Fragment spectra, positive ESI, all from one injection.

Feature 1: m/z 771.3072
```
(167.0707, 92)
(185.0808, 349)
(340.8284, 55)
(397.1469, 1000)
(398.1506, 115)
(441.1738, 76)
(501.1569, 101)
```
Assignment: Ion formula C34H52NaO18+; adduct and structure open. Retention 98 s.
Fragment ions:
167.0707 C9H11O3+
185.0808 C9H13O4+
501.1569 C20H30NaO13+

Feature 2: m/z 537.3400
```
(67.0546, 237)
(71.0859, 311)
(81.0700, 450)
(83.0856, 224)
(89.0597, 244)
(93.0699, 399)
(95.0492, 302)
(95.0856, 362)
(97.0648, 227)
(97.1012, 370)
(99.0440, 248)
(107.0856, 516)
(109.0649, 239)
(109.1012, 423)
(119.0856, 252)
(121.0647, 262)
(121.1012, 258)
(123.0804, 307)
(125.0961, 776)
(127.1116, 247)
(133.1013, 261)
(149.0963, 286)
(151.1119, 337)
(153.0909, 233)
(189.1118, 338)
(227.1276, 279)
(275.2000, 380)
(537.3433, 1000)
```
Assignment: Ion formula C30H49O8+; adduct and structure open. Retention 250 s.
Fragment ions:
67.0546 C5H7+
71.0859 C5H11+
81.0700 C6H9+
83.0856 C6H11+
93.0699 C7H9+
95.0492 C6H7O+
95.0856 C7H11+
97.0648 C6H9O+
97.1012 C7H13+
99.0440 C5H7O2+
107.0856 C8H11+
109.0649 C7H9O+
109.1012 C8H13+
119.0856 C9H11+
121.0647 C8H9O+
127.1116 C8H15O+
133.1013 C10H13+
149.0963 C10H13O+
151.1119 C10H15O+
153.0909 C9H13O2+
189.1118 C9H17O4+
227.1276 C12H19O4+
275.2000 C18H27O2+
537.3433 C30H49O8+ precursor

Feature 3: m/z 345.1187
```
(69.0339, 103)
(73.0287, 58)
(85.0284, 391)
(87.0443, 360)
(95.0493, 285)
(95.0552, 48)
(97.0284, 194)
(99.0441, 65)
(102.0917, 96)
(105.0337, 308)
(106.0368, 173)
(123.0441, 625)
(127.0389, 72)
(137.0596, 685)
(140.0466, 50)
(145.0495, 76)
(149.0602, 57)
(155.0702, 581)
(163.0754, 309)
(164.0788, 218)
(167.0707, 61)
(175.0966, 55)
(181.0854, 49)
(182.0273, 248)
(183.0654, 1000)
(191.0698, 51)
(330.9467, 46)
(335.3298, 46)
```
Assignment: C15H21O9+; most likely C15H20O9 as [M+H]+. No structure assigned. Retention 74 s.
Fragment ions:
69.0339 C4H5O+
73.0287 C3H5O2+
85.0284 C4H5O2+
87.0443 C4H7O2+
95.0493 C6H7O+
97.0284 C5H5O2+
99.0441 C5H7O2+
105.0337 C7H5O+
123.0441 C7H7O2+
127.0389 C6H7O3+
137.0596 C8H9O2+
145.0495 C6H9O4+
149.0602 C9H9O2+
155.0702 C8H11O3+
163.0754 C10H11O2+
167.0707 C9H11O3+
175.0966 C8H15O4+
181.0854 C10H13O3+
183.0654 C9H11O4+
191.0698 C11H11O3+

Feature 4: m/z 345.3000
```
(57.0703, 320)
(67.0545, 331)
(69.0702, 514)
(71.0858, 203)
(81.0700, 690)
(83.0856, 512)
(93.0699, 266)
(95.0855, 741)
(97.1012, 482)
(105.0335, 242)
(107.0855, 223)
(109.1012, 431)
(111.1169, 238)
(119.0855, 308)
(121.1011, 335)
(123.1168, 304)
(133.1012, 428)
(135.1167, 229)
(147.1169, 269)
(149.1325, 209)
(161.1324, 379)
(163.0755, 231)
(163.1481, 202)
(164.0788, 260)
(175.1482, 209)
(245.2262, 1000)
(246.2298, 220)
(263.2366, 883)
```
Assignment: C20H41O4+; most likely C20H40O4 as [M+H]+. No structure assigned. Likely class: Fatty Acyls. Retention 271 s.
Possible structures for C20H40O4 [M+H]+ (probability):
ethyl 10,18-dihydroxyoctadecanoate, CCOC(=O)CCCCCCCCC(O)CCCCCCCCO (0.09)
ethyl 9,18-dihydroxyoctadecanoate, CCOC(=O)CCCCCCCC(O)CCCCCCCCCO (0.07)
none of these (0.84)
Fragment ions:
57.0703 C4H9+
67.0545 C5H7+
69.0702 C5H9+
71.0858 C5H11+
81.0700 C6H9+
83.0856 C6H11+
93.0699 C7H9+
95.0855 C7H11+
97.1012 C7H13+
107.0855 C8H11+
109.1012 C8H13+
111.1169 C8H15+
119.0855 C9H11+
123.1168 C9H15+
133.1012 C10H13+
135.1167 C10H15+
147.1169 C11H15+
149.1325 C11H17+
161.1324 C12H17+
163.1481 C12H19+
175.1482 C13H19+
245.2262 C18H29+
263.2366 C18H31O+ (C2H10O3 lost)

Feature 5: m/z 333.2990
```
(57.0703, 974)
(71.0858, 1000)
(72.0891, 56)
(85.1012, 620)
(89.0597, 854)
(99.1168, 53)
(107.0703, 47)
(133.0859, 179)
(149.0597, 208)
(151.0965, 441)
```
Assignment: Ion formula C19H41O4+; adduct and structure open. Likely class: Organooxygen compounds. Retention 274 s.
Fragment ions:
57.0703 C4H9+
71.0858 C5H11+
85.1012 C6H13+
99.1168 C7H15+
107.0703 C4H11O3+
151.0965 C6H15O4+

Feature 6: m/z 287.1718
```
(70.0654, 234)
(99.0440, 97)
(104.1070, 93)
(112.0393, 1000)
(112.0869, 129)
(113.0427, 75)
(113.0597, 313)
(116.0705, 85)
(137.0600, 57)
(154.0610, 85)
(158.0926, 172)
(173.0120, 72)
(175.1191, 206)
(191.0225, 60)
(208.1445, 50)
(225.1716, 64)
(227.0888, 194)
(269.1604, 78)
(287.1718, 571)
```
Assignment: C12H23N4O4+; most likely C12H22N4O4 as [M+H]+. No structure assigned. Likely class: Carboxylic acids and derivatives. Retention 30 s.
Fragment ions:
70.0654 C4H8N+
99.0440 C5H7O2+
104.1070 C5H14NO+
112.0393 C5H6NO2+
112.0869 C5H10N3+
113.0597 C6H9O2+
116.0705 C5H10NO2+
137.0600 C8H9O2+
154.0610 C6H8N3O2+
158.0926 C6H12N3O2+
175.1191 C6H15N4O2+
208.1445 C11H18N3O+ (CH5NO3 lost)
225.1716 C11H21N4O+ (CH2O3 lost)
227.0888 C9H13N3O4+•
269.1604 C12H21N4O3+ (H2O lost)
287.1718 C12H23N4O4+ precursor

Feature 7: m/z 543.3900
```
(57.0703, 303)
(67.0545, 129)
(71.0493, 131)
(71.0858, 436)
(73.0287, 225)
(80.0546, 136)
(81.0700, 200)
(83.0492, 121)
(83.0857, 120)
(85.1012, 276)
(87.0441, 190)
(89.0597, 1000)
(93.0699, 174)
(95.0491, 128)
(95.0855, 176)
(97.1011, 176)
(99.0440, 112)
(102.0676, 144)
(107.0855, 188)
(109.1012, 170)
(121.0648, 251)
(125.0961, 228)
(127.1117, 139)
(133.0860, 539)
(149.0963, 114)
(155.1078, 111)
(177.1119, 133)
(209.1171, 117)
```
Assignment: C30H55O8+; most likely C30H54O8 as [M+H]+. No structure assigned. Retention 252 s.
Fragment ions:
57.0703 C4H9+
67.0545 C5H7+
71.0493 C4H7O+
71.0858 C5H11+
73.0287 C3H5O2+
81.0700 C6H9+
83.0492 C5H7O+
83.0857 C6H11+
85.1012 C6H13+
87.0441 C4H7O2+
93.0699 C7H9+
95.0491 C6H7O+
95.0855 C7H11+
97.1011 C7H13+
99.0440 C5H7O2+
107.0855 C8H11+
109.1012 C8H13+
121.0648 C8H9O+
127.1117 C8H15O+
149.0963 C10H13O+
209.1171 C12H17O3+

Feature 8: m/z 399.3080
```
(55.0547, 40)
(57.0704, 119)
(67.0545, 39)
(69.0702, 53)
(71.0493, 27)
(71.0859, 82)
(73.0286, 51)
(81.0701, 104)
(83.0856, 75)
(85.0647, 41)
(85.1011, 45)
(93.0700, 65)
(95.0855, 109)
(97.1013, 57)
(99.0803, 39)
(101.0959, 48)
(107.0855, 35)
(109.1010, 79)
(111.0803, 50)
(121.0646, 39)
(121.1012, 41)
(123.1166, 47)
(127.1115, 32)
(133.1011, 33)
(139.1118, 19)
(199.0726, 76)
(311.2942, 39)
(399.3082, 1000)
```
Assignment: C21H44NaO5+; most likely C21H44O5 as [M+Na]+. No structure assigned. Likely class: Organooxygen compounds. This ion alone may not settle the call. Retention 293 s.
Fragment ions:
55.0547 C4H7+
57.0704 C4H9+
67.0545 C5H7+
69.0702 C5H9+
71.0493 C4H7O+
71.0859 C5H11+
73.0286 C3H5O2+
81.0701 C6H9+
83.0856 C6H11+
85.0647 C5H9O+
85.1011 C6H13+
93.0700 C7H9+
95.0855 C7H11+
97.1013 C7H13+
99.0803 C6H11O+
101.0959 C6H13O+
107.0855 C8H11+
109.1010 C8H13+
111.0803 C7H11O+
121.0646 C8H9O+
123.1166 C9H15+
127.1115 C8H15O+
133.1011 C10H13+
139.1118 C9H15O+
311.2942 C20H39O2+ (CH5NaO3 lost)
399.3082 C21H44NaO5+ precursor

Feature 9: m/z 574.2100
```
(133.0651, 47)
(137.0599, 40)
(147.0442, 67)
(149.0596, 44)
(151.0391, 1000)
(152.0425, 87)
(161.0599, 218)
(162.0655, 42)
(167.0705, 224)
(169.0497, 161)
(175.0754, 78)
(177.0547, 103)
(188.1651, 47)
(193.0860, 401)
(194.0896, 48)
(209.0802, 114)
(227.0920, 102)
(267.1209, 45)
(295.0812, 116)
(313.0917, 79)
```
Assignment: C25H36NO14+; most likely C25H32O14 as [M+NH4]+. No structure assigned. Likely class: Tannins. Retention 105 s.
Fragment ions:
133.0651 C9H9O+
137.0599 C8H9O2+
147.0442 C9H7O2+
149.0596 C9H9O2+
151.0391 C8H7O3+
161.0599 C10H9O2+
167.0705 C9H11O3+
169.0497 C8H9O4+
175.0754 C11H11O2+
177.0547 C10H9O3+
188.1651 C10H22NO2+
193.0860 C11H13O3+
209.0802 C11H13O4+
227.0920 C11H15O5+
295.0812 C14H15O7+
313.0917 C14H17O8+

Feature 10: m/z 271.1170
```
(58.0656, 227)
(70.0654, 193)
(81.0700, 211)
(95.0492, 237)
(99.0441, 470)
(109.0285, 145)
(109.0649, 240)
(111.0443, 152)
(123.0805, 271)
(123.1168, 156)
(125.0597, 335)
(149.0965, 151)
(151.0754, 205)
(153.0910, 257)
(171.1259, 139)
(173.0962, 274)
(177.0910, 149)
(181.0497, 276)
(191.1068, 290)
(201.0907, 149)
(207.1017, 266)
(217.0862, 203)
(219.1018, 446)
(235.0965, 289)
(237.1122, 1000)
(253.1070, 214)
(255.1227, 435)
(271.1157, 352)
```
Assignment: C13H19O6+ fits the precursor and fragments; [M+H]+ of C13H18O6. Structure not assigned. Retention 103 s.
Fragment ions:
81.0700 C6H9+
95.0492 C6H7O+
99.0441 C5H7O2+
109.0285 C6H5O2+
109.0649 C7H9O+
111.0443 C6H7O2+
123.1168 C9H15+
125.0597 C7H9O2+
149.0965 C10H13O+
151.0754 C9H11O2+
153.0910 C9H13O2+
173.0962 C12H13O+ (CH6O5 lost)
177.0910 C11H13O2+ (C2H6O4 lost)
181.0497 C9H9O4+ (C4H10O2 lost)
191.1068 C12H15O2+ (CH4O4 lost)
207.1017 C12H15O3+ (CH2O2 + H2O lost)
217.0862 C13H13O3+ (3 H2O lost)
235.0965 C13H15O4+ (2 H2O lost)
253.1070 C13H17O5+ (H2O lost)
271.1157 C13H19O6+ precursor

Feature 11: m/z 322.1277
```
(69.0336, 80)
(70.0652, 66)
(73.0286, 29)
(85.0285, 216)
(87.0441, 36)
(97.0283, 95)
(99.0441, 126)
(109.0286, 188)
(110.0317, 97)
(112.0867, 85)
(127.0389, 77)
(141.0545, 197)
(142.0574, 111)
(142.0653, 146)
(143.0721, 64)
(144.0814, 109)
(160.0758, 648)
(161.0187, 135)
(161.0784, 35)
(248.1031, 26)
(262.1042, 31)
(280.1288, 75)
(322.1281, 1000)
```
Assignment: C16H20NO6+; most likely C16H19NO6 as [M+H]+. No structure assigned. Retention 26 s.
Fragment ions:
69.0336 C4H5O+
70.0652 C4H8N+
73.0286 C3H5O2+
85.0285 C4H5O2+
87.0441 C4H7O2+
97.0283 C5H5O2+
99.0441 C5H7O2+
109.0286 C6H5O2+
127.0389 C6H7O3+
141.0545 C7H9O3+
142.0653 C10H8N+
144.0814 C10H10N+
160.0758 C10H10NO+
280.1288 C15H20O5+•
322.1281 C16H20NO6+ precursor

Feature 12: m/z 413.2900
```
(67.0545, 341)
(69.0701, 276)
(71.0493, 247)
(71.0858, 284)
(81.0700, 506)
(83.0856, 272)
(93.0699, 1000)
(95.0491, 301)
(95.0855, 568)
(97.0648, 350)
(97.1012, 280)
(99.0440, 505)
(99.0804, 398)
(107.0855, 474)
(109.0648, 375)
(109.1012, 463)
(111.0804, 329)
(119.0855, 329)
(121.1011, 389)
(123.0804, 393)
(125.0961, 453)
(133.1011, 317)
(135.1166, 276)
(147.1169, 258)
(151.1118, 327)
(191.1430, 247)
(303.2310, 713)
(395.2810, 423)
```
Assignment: C23H41O6+; most likely C23H40O6 as [M+H]+. No structure assigned. Retention 234 s.
Fragment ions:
67.0545 C5H7+
69.0701 C5H9+
71.0493 C4H7O+
71.0858 C5H11+
81.0700 C6H9+
83.0856 C6H11+
93.0699 C7H9+
95.0491 C6H7O+
95.0855 C7H11+
97.0648 C6H9O+
97.1012 C7H13+
99.0440 C5H7O2+
99.0804 C6H11O+
107.0855 C8H11+
109.0648 C7H9O+
109.1012 C8H13+
111.0804 C7H11O+
119.0855 C9H11+
133.1011 C10H13+
135.1166 C10H15+
147.1169 C11H15+
151.1118 C10H15O+
191.1430 C13H19O+
303.2310 C20H31O2+
395.2810 C23H39O5+ (H2O lost)

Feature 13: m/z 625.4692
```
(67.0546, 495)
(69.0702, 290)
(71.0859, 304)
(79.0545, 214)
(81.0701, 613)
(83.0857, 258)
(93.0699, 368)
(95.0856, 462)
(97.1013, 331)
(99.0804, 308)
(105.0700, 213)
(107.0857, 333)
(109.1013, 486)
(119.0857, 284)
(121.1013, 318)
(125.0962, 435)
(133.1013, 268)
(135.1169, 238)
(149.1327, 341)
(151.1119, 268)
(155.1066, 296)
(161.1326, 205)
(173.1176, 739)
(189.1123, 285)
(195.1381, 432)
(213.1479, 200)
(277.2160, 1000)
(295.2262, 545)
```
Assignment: Ion formula C36H65O8+; adduct and structure open. Retention 176 s.
Fragment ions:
67.0546 C5H7+
69.0702 C5H9+
71.0859 C5H11+
79.0545 C6H7+
81.0701 C6H9+
83.0857 C6H11+
93.0699 C7H9+
95.0856 C7H11+
97.1013 C7H13+
99.0804 C6H11O+
105.0700 C8H9+
107.0857 C8H11+
109.1013 C8H13+
119.0857 C9H11+
133.1013 C10H13+
135.1169 C10H15+
149.1327 C11H17+
151.1119 C10H15O+
155.1066 C9H15O2+
161.1326 C12H17+
173.1176 C9H17O3+
189.1123 C9H17O4+
195.1381 C12H19O2+
213.1479 C12H21O3+
277.2160 C18H29O2+
295.2262 C18H31O3+

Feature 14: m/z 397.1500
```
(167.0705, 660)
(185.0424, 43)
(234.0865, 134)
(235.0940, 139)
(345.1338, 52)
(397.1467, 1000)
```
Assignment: C17H26NaO9+; most likely C17H26O9 as [M+Na]+. No structure assigned. Likely class: Organooxygen compounds. Retention 97 s.
Possible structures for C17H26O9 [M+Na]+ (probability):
Dihydrosyringin, COc1cc(CCCO)cc(OC)c1OC1OC(CO)C(O)C(O)C1O (0.23)
none of these (0.77)
Fragment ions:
167.0705 C9H11O3+
185.0424 C6H10NaO5+
234.0865 C11H15NaO4+•
235.0940 C11H16NaO4+
397.1467 C17H26NaO9+ precursor

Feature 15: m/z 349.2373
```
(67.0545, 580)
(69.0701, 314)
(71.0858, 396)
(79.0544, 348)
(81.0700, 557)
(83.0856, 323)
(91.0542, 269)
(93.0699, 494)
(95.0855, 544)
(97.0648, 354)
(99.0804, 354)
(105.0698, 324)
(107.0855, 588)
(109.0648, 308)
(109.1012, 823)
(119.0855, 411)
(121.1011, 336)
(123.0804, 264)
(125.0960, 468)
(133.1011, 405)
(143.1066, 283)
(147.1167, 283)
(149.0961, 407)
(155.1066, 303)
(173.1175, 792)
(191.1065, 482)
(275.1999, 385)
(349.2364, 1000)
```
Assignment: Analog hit: FA 18:3;O2 | [M+H-H2O]+ | delta +56.0262 | +C3H4O. 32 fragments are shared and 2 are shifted. That gives C21H33O4+. The scaffold is a hypothesis. Retention 225 s.
Fragment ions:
67.0545 C5H7+
69.0701 C5H9+
79.0544 C6H7+
81.0700 C6H9+
83.0856 C6H11+
91.0542 C7H7+
93.0699 C7H9+
95.0855 C7H11+
97.0648 C6H9O+
105.0698 C8H9+
107.0855 C8H11+
109.0648 C7H9O+
109.1012 C8H13+
119.0855 C9H11+
133.1011 C10H13+
147.1167 C11H15+
149.0961 C10H13O+
191.1065 C12H15O2+
275.1999 C18H27O2+ (C3H6O2 lost)
349.2364 C21H33O4+ precursor

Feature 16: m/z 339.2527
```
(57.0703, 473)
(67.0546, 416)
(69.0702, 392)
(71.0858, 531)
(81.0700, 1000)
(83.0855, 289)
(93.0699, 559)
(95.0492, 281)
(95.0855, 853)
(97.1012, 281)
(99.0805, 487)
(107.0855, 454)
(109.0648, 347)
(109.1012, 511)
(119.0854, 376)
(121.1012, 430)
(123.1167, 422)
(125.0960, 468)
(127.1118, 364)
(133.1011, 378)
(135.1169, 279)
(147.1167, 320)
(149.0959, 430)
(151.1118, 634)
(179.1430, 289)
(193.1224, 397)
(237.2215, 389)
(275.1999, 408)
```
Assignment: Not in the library, but it fragments like FA 18:3;O offset by +44.0262 = +C2H4O. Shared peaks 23, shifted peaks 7. Likely C20H34O4, observed as [M+H]+. The scaffold is a hypothesis. Retention 239 s.
Fragment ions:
57.0703 C4H9+
67.0546 C5H7+
69.0702 C5H9+
71.0858 C5H11+
81.0700 C6H9+
83.0855 C6H11+
93.0699 C7H9+
95.0492 C6H7O+
95.0855 C7H11+
97.1012 C7H13+
99.0805 C6H11O+
107.0855 C8H11+
109.1012 C8H13+
119.0854 C9H11+
123.1167 C9H15+
127.1118 C8H15O+
133.1011 C10H13+
135.1169 C10H15+
147.1167 C11H15+
149.0959 C10H13O+
151.1118 C10H15O+
179.1430 C12H19O+

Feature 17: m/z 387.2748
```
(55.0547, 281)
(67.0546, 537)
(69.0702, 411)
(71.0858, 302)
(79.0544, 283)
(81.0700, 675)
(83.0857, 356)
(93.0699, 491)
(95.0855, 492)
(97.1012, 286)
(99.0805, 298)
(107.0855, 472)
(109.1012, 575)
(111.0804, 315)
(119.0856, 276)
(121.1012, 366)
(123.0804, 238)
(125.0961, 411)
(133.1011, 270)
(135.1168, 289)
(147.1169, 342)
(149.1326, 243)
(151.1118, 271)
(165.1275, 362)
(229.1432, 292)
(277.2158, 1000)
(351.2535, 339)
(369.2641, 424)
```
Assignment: C21H39O6+; most likely C21H38O6 as [M+H]+. No structure assigned. Retention 167 s.
Fragment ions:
55.0547 C4H7+
67.0546 C5H7+
69.0702 C5H9+
71.0858 C5H11+
79.0544 C6H7+
81.0700 C6H9+
83.0857 C6H11+
93.0699 C7H9+
95.0855 C7H11+
97.1012 C7H13+
99.0805 C6H11O+
107.0855 C8H11+
109.1012 C8H13+
111.0804 C7H11O+
119.0856 C9H11+
133.1011 C10H13+
135.1168 C10H15+
147.1169 C11H15+
149.1326 C11H17+
151.1118 C10H15O+
165.1275 C11H17O+
229.1432 C12H21O4+
277.2158 C18H29O2+
351.2535 C21H35O4+ (2 H2O lost)
369.2641 C21H37O5+ (H2O lost)

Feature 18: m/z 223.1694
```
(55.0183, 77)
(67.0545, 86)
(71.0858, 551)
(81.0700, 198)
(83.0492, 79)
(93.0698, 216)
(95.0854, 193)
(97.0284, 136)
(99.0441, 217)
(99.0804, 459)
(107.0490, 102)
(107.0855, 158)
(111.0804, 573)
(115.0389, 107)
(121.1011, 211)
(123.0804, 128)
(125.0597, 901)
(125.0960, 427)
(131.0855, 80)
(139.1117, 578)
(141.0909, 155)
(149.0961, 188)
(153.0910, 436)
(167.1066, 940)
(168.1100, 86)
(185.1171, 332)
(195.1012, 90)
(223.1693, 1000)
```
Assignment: Ion formula C14H23O2+; adduct and structure open. Retention 249 s.
Fragment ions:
55.0183 C3H3O+
67.0545 C5H7+
71.0858 C5H11+
81.0700 C6H9+
83.0492 C5H7O+
93.0698 C7H9+
95.0854 C7H11+
97.0284 C5H5O2+
99.0441 C5H7O2+
99.0804 C6H11O+
107.0490 C7H7O+
107.0855 C8H11+
111.0804 C7H11O+
125.0597 C7H9O2+ (C7H14 lost)
139.1117 C9H15O+ (C5H8O lost)
141.0909 C8H13O2+ (C6H10 lost)
149.0961 C10H13O+ (C4H10O lost)
153.0910 C9H13O2+ (C5H10 lost)
167.1066 C10H15O2+ (C4H8 lost)
223.1693 C14H23O2+ precursor

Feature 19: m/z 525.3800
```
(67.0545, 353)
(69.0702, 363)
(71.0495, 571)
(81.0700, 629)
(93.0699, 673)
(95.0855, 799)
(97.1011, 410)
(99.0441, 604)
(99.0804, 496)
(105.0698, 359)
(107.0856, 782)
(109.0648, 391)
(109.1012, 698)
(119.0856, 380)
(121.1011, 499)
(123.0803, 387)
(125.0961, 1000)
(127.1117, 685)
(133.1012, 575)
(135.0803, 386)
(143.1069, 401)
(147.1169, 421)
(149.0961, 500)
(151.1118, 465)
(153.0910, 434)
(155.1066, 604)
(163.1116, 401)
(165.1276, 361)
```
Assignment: C30H53O7+; most likely C30H52O7 as [M+H]+. No structure assigned. Likely class: Prenol lipids. Retention 239 s.
Fragment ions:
67.0545 C5H7+
69.0702 C5H9+
71.0495 C4H7O+
81.0700 C6H9+
93.0699 C7H9+
95.0855 C7H11+
97.1011 C7H13+
99.0441 C5H7O2+
99.0804 C6H11O+
105.0698 C8H9+
107.0856 C8H11+
109.0648 C7H9O+
109.1012 C8H13+
119.0856 C9H11+
127.1117 C8H15O+
133.1012 C10H13+
143.1069 C8H15O2+
147.1169 C11H15+
149.0961 C10H13O+
151.1118 C10H15O+
153.0910 C9H13O2+
155.1066 C9H15O2+
163.1116 C11H15O+
165.1276 C11H17O+

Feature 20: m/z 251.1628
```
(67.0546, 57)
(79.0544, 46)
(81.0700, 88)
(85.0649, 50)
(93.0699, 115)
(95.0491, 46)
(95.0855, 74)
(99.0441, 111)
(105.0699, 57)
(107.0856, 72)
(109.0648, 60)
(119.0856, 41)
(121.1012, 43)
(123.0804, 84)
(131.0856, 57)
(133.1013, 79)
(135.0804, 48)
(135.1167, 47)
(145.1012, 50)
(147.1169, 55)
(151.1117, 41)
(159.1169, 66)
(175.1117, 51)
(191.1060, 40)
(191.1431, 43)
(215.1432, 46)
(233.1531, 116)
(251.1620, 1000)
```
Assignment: Tentative: 3a-hydroxy-3,5a,9-trimethyl-2H,3H,3aH,4H,5H,5aH,6H,7H,8H,9bH-naphtho[1,2-b]furan-2-one (C15H22O3, [M+H]+), CC1=C2C3OC(=O)C(C)C3(O)CCC2(C)CCC1, or a close isomer. (Lipids and lipid-like molecules > Prenol lipids). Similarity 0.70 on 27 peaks. Retention 167 s.
Fragment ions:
79.0544 C6H7+
81.0700 C6H9+
93.0699 C7H9+
95.0491 C6H7O+
95.0855 C7H11+
105.0699 C8H9+
107.0856 C8H11+
109.0648 C7H9O+
119.0856 C9H11+
131.0856 C10H11+
133.1013 C10H13+
135.1167 C10H15+
145.1012 C11H13+
147.1169 C11H15+
159.1169 C12H15+ (C3H8O3 lost)
215.1432 C15H19O+ (2 H2O lost)
233.1531 C15H21O2+ (H2O lost)
251.1620 C15H23O3+ precursor

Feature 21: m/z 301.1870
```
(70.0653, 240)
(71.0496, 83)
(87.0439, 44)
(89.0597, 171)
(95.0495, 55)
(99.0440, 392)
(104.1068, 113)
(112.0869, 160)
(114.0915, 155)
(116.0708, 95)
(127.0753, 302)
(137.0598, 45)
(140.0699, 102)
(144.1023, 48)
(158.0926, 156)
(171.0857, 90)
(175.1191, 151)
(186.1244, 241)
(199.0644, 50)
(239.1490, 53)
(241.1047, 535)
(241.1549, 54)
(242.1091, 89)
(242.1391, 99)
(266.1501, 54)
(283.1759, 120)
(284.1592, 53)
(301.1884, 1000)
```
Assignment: C13H25N4O4+; most likely C13H24N4O4 as [M+H]+. No structure assigned. Likely class: Carboxylic acids and derivatives. Retention 57 s.
Fragment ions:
70.0653 C4H8N+
71.0496 C4H7O+
87.0439 C4H7O2+
89.0597 C4H9O2+
95.0495 C6H7O+
99.0440 C5H7O2+
104.1068 C5H14NO+
112.0869 C5H10N3+
114.0915 C6H12NO+
116.0708 C5H10NO2+
127.0753 C7H11O2+
137.0598 C8H9O2+
140.0699 C7H10NO2+
144.1023 C7H14NO2+
158.0926 C6H12N3O2+
175.1191 C6H15N4O2+
186.1244 C8H16N3O2+
239.1490 C11H19N4O2+ (C2H6O2 lost)
241.1047 C10H15N3O4+•
241.1549 C12H21N2O3+ (CH4N2O lost)
242.1391 C12H20NO4+ (CH5N3 lost)
266.1501 C13H20N3O3+ (H2O + NH3 lost)
283.1759 C13H23N4O3+ (H2O lost)
284.1592 C13H22N3O4+ (NH3 lost)
301.1884 C13H25N4O4+ precursor

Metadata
Species: Homo sapiens
MS platform: Q Exactive
Time: day 4
Method: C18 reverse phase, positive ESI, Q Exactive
Material: oral cavity swab
Extract: ethanol-water (9:1)
